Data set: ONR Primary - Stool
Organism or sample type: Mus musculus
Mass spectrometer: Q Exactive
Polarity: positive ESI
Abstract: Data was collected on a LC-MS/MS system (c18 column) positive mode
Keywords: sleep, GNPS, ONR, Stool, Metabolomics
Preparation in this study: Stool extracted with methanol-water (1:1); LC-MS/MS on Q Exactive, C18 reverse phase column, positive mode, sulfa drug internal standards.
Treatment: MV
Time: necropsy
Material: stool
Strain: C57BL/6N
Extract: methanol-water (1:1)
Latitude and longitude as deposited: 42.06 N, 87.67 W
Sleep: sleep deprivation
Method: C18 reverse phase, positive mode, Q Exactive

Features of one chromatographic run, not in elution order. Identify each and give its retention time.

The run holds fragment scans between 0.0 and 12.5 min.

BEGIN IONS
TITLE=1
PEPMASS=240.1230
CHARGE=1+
240.1228 100 C12H18NO4+ (precursor)
194.1176 63 C11H16NO2+
126.0551 25 C6H8NO2+
222.1132 12 C12H16NO3+
86.0966 4 C5H12N+
84.0809 4 C5H10N+
84.0445 3 C4H6NO+
95.0857 3 C7H11+
155.8529 3
69.0701 3 C5H9+
236.0209 3
92.8792 2
70.0140 2
END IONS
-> C12H18NO4+; most likely C12H17NO4 as [M+H]+. No structure assigned. RT 2.3 min.

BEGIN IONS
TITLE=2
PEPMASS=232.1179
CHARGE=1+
186.1126 100 C9H16NO3+
72.0811 43 C4H10N+
204.1235 42 C9H18NO4+
84.0809 29 C5H10N+
86.0965 28 C5H12N+
74.0603 21 C3H8NO+
187.1129 9
186.1494 9
232.1167 9 C10H18NO5+ (precursor)
214.1074 8 C10H16NO4+
173.0964 7
146.0603 7 C9H8NO+
84.0445 7 C4H6NO+
70.0655 6 C4H8N+
169.1009 5
168.1021 5 C9H14NO2+
134.9235 5
131.0575 5
215.1068 5
171.0795 5
132.1024 5 C6H14NO2+
56.0500 4 C3H6N+
END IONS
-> C10H18NO5+; most likely C10H17NO5 as [M+H]+. No structure assigned. RT 2.4 min.

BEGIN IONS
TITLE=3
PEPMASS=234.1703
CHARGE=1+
174.1489 100 C9H20NO2+
156.1384 88 C9H18NO+
234.1703 53 C11H24NO4+ (precursor)
216.1594 36 C11H22NO3+
132.0654 19 C5H10NO3+
134.0965 18 C9H12N+
62.0606 14 C2H8NO+
104.0705 8 C4H10NO2+
72.0444 6 C3H6NO+
84.9599 6
95.0857 6 C7H11+
217.0372 6
74.0604 5 C3H8NO+
112.1118 5 C7H14N+
117.8697 4
60.0449 4
163.0754 4
67.0546 3
END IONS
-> C11H24NO4+; most likely C11H23NO4 as [M+H]+. No structure assigned. RT 1.9 min.
Ranked candidates for C11H23NO4 [M+H]+: CCCCCC(O)C(CC(=O)O)NCCO (in silico) 0.10; other 0.90

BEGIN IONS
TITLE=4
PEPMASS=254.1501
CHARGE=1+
254.1511 100 C12H20N3O3+ (precursor)
236.1396 48 C12H18N3O2+
206.1288 38 C11H16N3O+
112.0503 27 C4H6N3O+
84.0810 11 C5H10N+
70.0653 4 C4H8N+
222.1103 4
214.0471 3
237.1619 3
208.1464 3
86.0967 3 C5H12N+
120.0808 3 C8H10N+
72.0810 2 C4H10N+
130.0968 2 C5H12N3O+
69.0338 2 C4H5O+
END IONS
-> C12H20N3O3+; most likely C12H19N3O3 as [M+H]+. No structure assigned. RT 2.3 min.

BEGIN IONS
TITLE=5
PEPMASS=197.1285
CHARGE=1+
134.0963 100 C9H12N+
197.1282 34 C10H17N2O2+ (precursor)
84.0809 31 C5H10N+
130.0861 12 C6H12NO2+
174.9858 6
179.1191 5
98.0604 5 C5H8NO+
END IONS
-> The ion is C10H17N2O2+. Class: Carboxylic acids and derivatives. RT 1.4 min.

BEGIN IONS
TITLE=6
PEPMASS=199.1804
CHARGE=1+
86.0965 100 C5H12N+
74.0966 59 C4H12N+
181.1338 12
100.0758 10 C5H10NO+
106.0656 9 C7H8N+
176.9810 7
199.1812 7 C11H23N2O+ (precursor)
72.0810 6 C4H10N+
128.9505 5
56.9652 4
END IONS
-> The ion is C11H23N2O+. RT 1.6 min.

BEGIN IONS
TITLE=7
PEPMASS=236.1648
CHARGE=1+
236.1645 100 C14H22NO2+ (precursor)
136.1122 64 C9H14N+
101.0598 21 C5H9O2+
55.0548 13 C4H7+
83.0494 6 C5H7O+
59.0497 3 C3H7O+
END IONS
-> The ion is C14H22NO2+. RT 2.5 min.

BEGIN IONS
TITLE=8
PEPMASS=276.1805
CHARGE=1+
216.1596 100 C11H22NO3+
276.1804 33 C13H26NO5+ (precursor)
198.1488 13 C11H20NO2+
72.0447 6 C3H6NO+
217.1626 5
86.0965 5 C5H12N+
230.1389 3
END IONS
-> C13H26NO5+; most likely C13H25NO5 as [M+H]+. No structure assigned. RT 2.2 min.

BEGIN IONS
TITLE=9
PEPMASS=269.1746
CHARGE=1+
269.1741 100 C15H25O4+ (precursor)
233.1536 58 C15H21O2+
179.1067 46 C11H15O2+
191.1432 41 C13H19O+
135.0805 37 C9H11O+
215.1430 35 C15H19O+
107.0857 33 C8H11+
81.0701 32 C6H9+
251.1637 31 C15H23O3+
133.1012 31 C10H13+
193.1224 31 C12H17O2+
95.0856 31 C7H11+
93.0700 30 C7H9+
173.1327 29 C13H17+
151.1118 29 C10H15O+
187.1483 25 C14H19+
109.1013 24 C8H13+
147.1167 24 C11H15+
175.1116 22 C12H15O+
205.1591 19 C14H21O+
105.0701 18 C8H9+
163.1483 16 C12H19+
END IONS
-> C15H25O4+; most likely C15H24O4 as [M+H]+. No structure assigned. RT 2.3 min.
Ranked candidates for C15H24O4 [M+H]+: Deoxydihydro-artemisinin, CC1CCC2C(C)C(O)OC3OC4(C)CCC1C32O4 0.08; CC1CCC2C(C)COC3OC4(C)CCC1C32OO4 0.03; other 0.89

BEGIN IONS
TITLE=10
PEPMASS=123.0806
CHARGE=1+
123.0804 100 C8H11O+ (precursor)
95.0856 25 C7H11+
67.0546 19 C5H7+
81.0701 16 C6H9+
79.0544 15 C6H7+
95.0491 13 C6H7O+
105.0698 8 C8H9+
100.0244 7
96.0806 5
81.0449 4
93.0700 3 C7H9+
97.0076 3
81.0337 3 C5H5O+
57.0339 3 C3H5O+
55.0184 2 C3H3O+
80.0496 2
96.0443 2
118.0349 2
53.0391 1 C4H5+
55.0546 1 C4H7+
94.0652 1
79.0181 1 C5H3O+
END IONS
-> The ion is C8H11O+. RT 2.1 min.

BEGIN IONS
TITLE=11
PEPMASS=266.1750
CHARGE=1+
266.1750 100 C15H24NO3+ (precursor)
166.1227 16 C10H16NO+
204.1382 10 C13H18NO+
101.0597 4 C5H9O2+
55.0548 3 C4H7+
176.1435 2 C12H18N+
84.0809 2 C5H10N+
222.1494 2 C13H20NO2+
83.0492 2 C5H7O+
120.0806 2 C8H10N+
248.0237 1
122.0714 1
106.0653 1 C7H8N+
248.1286 1
220.0275 1
205.1406 1
86.0966 1
110.0714 1
167.1259 1
94.0657 1
154.0828 1
151.0977 1
END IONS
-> The ion is C15H24NO3+. RT 2.3 min.

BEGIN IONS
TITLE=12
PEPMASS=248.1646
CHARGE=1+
248.1647 100 C15H22NO2+ (precursor)
148.1121 38 C10H14N+
101.0598 10 C5H9O2+
55.0548 6 C4H7+
83.0493 3 C5H7O+
120.0807 3 C8H10N+
147.0915 2
END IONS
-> The ion is C15H22NO2+. RT 2.4 min.

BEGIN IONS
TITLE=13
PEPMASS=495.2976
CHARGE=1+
495.2975 100 C28H39N4O4+ (precursor)
112.1123 25 C7H14N+
466.2704 24 C27H36N3O4+
155.1186 22 C8H15N2O+
100.0756 20 C5H10NO+
84.0808 18 C5H10N+
225.0915 14 C15H13O2+
86.0967 12 C5H12N+
452.2558 12 C26H34N3O4+
70.0656 10 C4H8N+
72.0812 10 C4H10N+
129.1387 9 C7H17N2+
98.0968 8 C6H12N+
421.2118 6 C25H29N2O4+
271.0971 6
253.0860 5 C16H13O3+
58.0656 5 C3H8N+
478.2694 5 C28H36N3O4+
120.0807 3 C8H10N+
213.0915 3 C14H13O2+
113.0706 3 C5H9N2O+
334.1286 3
END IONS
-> C28H39N4O4+; most likely C28H38N4O4 as [M+H]+. No structure assigned. RT 2.5 min.
Ranked candidates for C28H38N4O4 [M+H]+: O=C1CC2NCCCNCCCCN(CCCN1)C(=O)CCc1ccc(O)c(c1)Oc1ccc2cc1 (in silico) 0.17; O=C1CC2NCCCNCCCCN(CCCN1)C(=O)C(Cc1ccc(O)cc1)c1cc2ccc1O (in silico) 0.03; other 0.80

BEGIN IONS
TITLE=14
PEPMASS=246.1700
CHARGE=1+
86.0965 100 C5H12N+
186.1489 50 C10H20NO2+
246.1705 24 C12H24NO4+ (precursor)
87.0998 11
200.1284 10 C10H18NO3+
168.1383 7 C10H18NO+
85.0398 5
END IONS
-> The ion is C12H24NO4+. RT 2.0 min.

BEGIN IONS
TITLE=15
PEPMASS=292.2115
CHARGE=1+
292.2124 100 C14H30NO5+ (precursor)
274.2011 53 C14H28NO4+
70.0655 46 C4H8N+
118.0862 18 C5H12NO2+
158.0812 17 C7H12NO3+
112.0868 16
84.0807 14 C5H10N+
62.0605 8 C2H8NO+
86.0965 8 C5H12N+
256.1899 7 C14H26NO3+
260.1490 7
57.0703 7 C4H9+
102.0913 7 C5H12NO+
140.0707 7 C7H10NO2+
195.1382 6 C12H19O2+
99.0441 6 C5H7O2+
72.0811 5 C4H10N+
98.0961 5 C6H12N+
146.0598 4
131.0706 4 C6H11O3+
164.1064 4
125.0954 4 C8H13O+
END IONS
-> C14H30NO5+; most likely C14H29NO5 as [M+H]+. No structure assigned. RT 2.3 min.

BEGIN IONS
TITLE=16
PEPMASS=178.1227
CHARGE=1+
178.1224 100 C11H16NO+ (precursor)
119.0489 54 C8H7O+
91.0543 29 C7H7+
58.0656 23 C3H8N+
160.0391 8
161.0954 7 C11H13O+
155.9742 6
133.0646 6 C9H9O+
84.0810 6 C5H10N+
132.0807 5 C9H10N+
137.0466 5
67.0546 5 C5H7+
117.0699 5 C9H9+
89.0713 4
77.0930 4
70.0847 4
END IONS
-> The ion is C11H16NO+. RT 2.1 min.
Ranked candidates for C11H16NO [M]+: (2-formylphenyl)methyl-trimethylazanium, C[N+](C)(C)Cc1ccccc1C=O 0.16; trimethyl(phenacyl)azanium, C[N+](C)(C)CC(=O)c1ccccc1 0.16; other 0.68

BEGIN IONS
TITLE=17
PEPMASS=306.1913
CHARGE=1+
306.1918 100 C14H28NO6+ (precursor)
246.1700 85 C12H24NO4+
228.1595 83 C12H22NO3+
210.1488 44 C12H20NO2+
252.1593 31 C14H22NO3+
132.0655 21 C5H10NO3+
288.1801 18 C14H26NO5+
270.1690 15 C14H24NO4+
62.0605 15 C2H8NO+
70.0654 7 C4H8N+
226.1813 7 C13H24NO2+
244.1913 7 C13H26NO3+
72.0447 7 C3H6NO+
114.0552 6 C5H8NO2+
182.1544 5 C11H20NO+
246.1443 3
84.0810 3
END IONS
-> C14H28NO6+; most likely C14H27NO6 as [M+H]+. No structure assigned. RT 2.3 min.

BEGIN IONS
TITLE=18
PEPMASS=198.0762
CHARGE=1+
180.0656 100 C9H10NO3+
134.0601 90 C8H8NO+
152.0706 86 C8H10NO2+
106.0652 59 C7H8N+
124.0756 38 C7H10NO+
85.0285 27 C4H5O2+
174.9851 22
86.0964 13
68.0498 11 C4H6N+
198.0761 9 C9H12NO4+ (precursor)
84.0807 8 C5H10N+
138.0544 8 C7H8NO2+
68.9805 4
END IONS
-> C9H12NO4+; most likely C9H11NO4 as [M+H]+. No structure assigned. RT 1.7 min.
Ranked candidates for C9H11NO4 [M+H]+: 2-pyrrol-1-ylpentanedioic acid, O=C(O)CCC(C(=O)O)n1cccc1 0.32; other 0.68

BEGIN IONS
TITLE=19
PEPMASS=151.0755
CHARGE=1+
123.0805 100 C8H11O+
151.0755 51 C9H11O2+ (precursor)
105.0700 40 C8H9+
95.0859 24 C7H11+
133.0647 19 C9H9O+
79.0545 18 C6H7+
107.0492 13 C7H7O+
67.0546 13 C5H7+
81.0701 11 C6H9+
95.0491 7 C6H7O+
55.0184 6 C3H3O+
91.0544 5 C7H7+
128.0191 5
109.0650 4 C7H9O+
110.0602 4
122.0195 4
93.0701 4 C7H9+
80.0498 4
END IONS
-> The ion is C9H11O2+. RT 2.1 min.
Ranked candidates for C9H12O3 [M+H-H2O]+: 4-(cyclopenten-1-yl)-4-oxobutanoic acid, O=C(O)CCC(=O)C1=CCCC1 0.12; 3-(4-oxocyclohex-2-en-1-yl)propanoic acid, O=C(O)CCC1C=CC(=O)CC1 0.08; other 0.80
